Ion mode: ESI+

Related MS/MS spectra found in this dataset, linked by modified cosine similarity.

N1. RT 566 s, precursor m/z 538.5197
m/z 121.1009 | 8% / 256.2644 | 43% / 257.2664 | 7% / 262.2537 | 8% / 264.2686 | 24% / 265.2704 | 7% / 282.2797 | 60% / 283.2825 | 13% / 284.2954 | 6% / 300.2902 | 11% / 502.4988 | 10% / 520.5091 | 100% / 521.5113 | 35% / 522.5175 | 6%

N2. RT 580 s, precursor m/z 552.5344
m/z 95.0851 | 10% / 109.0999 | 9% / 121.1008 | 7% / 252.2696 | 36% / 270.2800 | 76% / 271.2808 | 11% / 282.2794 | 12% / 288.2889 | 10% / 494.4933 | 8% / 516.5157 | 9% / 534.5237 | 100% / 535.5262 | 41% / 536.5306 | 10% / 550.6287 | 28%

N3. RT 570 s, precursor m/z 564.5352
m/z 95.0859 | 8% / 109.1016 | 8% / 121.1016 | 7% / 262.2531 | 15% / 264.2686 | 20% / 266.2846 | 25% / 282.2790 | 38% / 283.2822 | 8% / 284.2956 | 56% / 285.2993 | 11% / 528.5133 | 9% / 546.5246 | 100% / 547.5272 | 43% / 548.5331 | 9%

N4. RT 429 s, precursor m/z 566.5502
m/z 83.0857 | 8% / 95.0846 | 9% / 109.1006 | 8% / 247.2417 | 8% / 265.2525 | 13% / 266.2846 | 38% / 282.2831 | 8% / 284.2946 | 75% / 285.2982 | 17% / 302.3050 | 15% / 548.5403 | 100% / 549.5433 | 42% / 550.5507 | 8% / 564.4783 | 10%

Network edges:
N4 = N3 +H2 (2.0151)
N4 = N2 +CH2 (14.0158)
N3 = N1 +C2H2 (26.0154)

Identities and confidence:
N4: Likely formula C36H71NO3 ([M+H]+, ion C36H72NO3+).
N3: Peaks explained: 546.5246 C36H68NO2+, 284.2956 C18H38NO+, 282.2790 C18H36NO+, 266.2846 C18H36N+. Likely formula C36H69NO3 ([M+H]+, ion C36H70NO3+). Class: Sphingolipids. Estimated probability 0.96.
N2: Likely formula C35H69NO3 ([M+H]+, ion C35H70NO3+).
N1: Lipid Cer 34:1;O2 (C34H67NO3, [M+H]+); chains and positions are not fixed.
